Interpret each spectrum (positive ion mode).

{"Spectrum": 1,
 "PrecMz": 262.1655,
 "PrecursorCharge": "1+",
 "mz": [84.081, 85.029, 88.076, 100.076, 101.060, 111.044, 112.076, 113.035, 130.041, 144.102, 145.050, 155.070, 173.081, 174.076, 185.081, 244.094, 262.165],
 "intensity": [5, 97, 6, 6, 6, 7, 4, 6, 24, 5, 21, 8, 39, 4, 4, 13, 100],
 "annotation": ["C5H10N+", "C4H5O2+", "C4H10NO+", "C5H10NO+", "C5H9O2+", "C6H7O2+", "C6H10NO+", "", "C9H6O+•", "C7H14NO2+", "C6H9O4+", "", "C8H13O4+ loss of C4H11NO", "C7H12NO4+ loss of C5H12O", "C9H13O4+ loss of C3H11NO", "", "precursor"]}
Annotation: [M+H]+ of CAR 5:0;O, C12H23NO5 (rule-based lipid annotation). Eluted at 69 s.

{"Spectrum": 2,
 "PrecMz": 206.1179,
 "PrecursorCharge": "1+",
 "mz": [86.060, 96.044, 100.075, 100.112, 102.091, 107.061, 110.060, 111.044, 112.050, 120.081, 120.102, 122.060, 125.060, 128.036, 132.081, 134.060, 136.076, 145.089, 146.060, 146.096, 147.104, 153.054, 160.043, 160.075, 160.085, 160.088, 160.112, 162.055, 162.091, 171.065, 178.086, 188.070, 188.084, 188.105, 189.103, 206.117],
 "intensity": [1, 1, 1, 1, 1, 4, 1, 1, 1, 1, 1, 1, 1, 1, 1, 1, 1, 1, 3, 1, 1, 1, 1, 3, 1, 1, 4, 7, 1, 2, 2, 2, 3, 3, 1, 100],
 "annotation": ["C4H8NO+", "C5H6NO+", "C5H10NO+", "", "C5H12NO+", "", "C6H8NO+ loss of C6H8O", "C6H7O2+ loss of C6H9N", "", "C8H10N+ loss of C4H6O2", "", "C7H8NO+ loss of C5H8O", "C7H9O2+ loss of C5H7N", "", "C9H10N+ loss of C3H6O2", "C8H8NO+ loss of C4H8O", "C8H10NO+ loss of C4H6O", "", "C9H8NO+ loss of C3H8O", "C10H12N+ loss of C2H4O2", "C10H13N+•", "", "", "C10H10NO+ loss of C2H6O", "", "C11H12O+•", "C11H14N+ loss of CH2O2", "C9H8NO2+ loss of C3H8", "C10H12NO+ loss of C2H4O", "", "C10H12NO2+ loss of C2H4", "", "", "", "", "precursor"]}
Annotation: Ion formula C12H16NO2+; adduct and structure open. (p = 0.98). Eluted at 82 s.

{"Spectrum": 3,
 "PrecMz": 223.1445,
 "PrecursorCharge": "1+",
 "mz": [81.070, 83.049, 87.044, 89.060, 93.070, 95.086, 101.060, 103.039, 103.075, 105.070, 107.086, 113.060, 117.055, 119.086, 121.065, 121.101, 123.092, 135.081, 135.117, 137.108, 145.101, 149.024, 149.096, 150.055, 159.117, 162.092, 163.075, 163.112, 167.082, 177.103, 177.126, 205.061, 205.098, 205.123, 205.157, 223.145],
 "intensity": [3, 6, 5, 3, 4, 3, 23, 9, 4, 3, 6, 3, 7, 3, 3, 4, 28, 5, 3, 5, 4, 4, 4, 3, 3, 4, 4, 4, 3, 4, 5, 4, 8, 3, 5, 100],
 "annotation": ["C6H9+", "C5H7O+", "C4H7O2+", "", "C7H9+", "C7H11+", "C5H9O2+", "", "C5H11O2+", "C8H9+", "C8H11+", "C6H9O2+", "", "C9H11+", "C8H9O+", "C9H13+", "C7H11N2+", "C9H11O+ loss of C3H8N2O", "C10H15+ loss of C2H4N2O2", "C8H13N2+ loss of C4H6O2", "C11H13+ loss of CH6N2O2", "", "C10H13O+ loss of C2H6N2O", "C8H8NO2+ loss of C4H11N", "", "C10H12NO+ loss of C2H7NO", "C10H11O2+ loss of C2H8N2", "C11H15O+ loss of CH4N2O", "C8H11N2O2+ loss of C4H8", "", "", "", "", "", "", "precursor"]}
Annotation: Ion formula C12H19N2O2+; adduct and structure open. Another ion of the same compound would help confirm this. (p = 0.91). Eluted at 82 s.

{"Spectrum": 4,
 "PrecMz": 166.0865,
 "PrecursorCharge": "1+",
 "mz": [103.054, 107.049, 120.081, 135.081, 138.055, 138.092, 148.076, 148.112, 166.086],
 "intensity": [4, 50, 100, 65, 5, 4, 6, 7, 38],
 "annotation": ["C8H7+ loss of CH5NO2", "C7H7O+ loss of C2H5NO", "C8H10N+ loss of CH2O2", "", "C7H8NO2+ loss of C2H4", "C8H12NO+ loss of CO", "C9H10NO+ loss of H2O", "", "precursor"]}
Annotation: Ion formula C9H12NO2+; adduct and structure open. Class: Carboxylic acids and derivatives. (p = 1.00). Eluted at 84 s.

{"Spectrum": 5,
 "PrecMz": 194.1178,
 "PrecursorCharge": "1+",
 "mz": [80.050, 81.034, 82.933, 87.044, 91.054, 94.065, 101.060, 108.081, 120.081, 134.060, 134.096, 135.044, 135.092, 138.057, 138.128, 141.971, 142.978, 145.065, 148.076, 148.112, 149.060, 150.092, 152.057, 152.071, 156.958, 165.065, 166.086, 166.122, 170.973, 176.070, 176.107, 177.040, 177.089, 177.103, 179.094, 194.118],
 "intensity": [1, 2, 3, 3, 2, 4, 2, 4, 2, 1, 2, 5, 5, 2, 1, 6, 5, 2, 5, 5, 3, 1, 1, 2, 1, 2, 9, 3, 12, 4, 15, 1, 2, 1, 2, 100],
 "annotation": ["C5H6N+", "C5H5O+", "", "C4H7O2+", "C7H7+", "C6H8N+", "C5H9O2+ loss of C6H7N", "C7H10N+ loss of C4H6O2", "C8H10N+ loss of C3H6O2", "C8H8NO+ loss of C3H8O", "C9H12N+ loss of C2H4O2", "C8H7O2+ loss of C3H9N", "", "", "C9H16N+ loss of C2O2", "", "", "C10H9O+ loss of CH7NO", "C9H10NO+ loss of C2H6O", "C10H14N+ loss of CH2O2", "C9H9O2+ loss of C2H7N", "C9H12NO+ loss of C2H4O", "", "C8H10NO2+ loss of C3H6", "", "", "C9H12NO2+ loss of C2H4", "C10H16NO+ loss of CO", "", "", "C11H14NO+ loss of H2O", "", "", "", "C10H13NO2+•", "precursor"]}
Annotation: Ion formula C11H16NO2+; adduct and structure open. (p = 0.99). Eluted at 90 s.

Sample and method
Source given for the study: environmental samples
Instrument: Q Exactive
Preparation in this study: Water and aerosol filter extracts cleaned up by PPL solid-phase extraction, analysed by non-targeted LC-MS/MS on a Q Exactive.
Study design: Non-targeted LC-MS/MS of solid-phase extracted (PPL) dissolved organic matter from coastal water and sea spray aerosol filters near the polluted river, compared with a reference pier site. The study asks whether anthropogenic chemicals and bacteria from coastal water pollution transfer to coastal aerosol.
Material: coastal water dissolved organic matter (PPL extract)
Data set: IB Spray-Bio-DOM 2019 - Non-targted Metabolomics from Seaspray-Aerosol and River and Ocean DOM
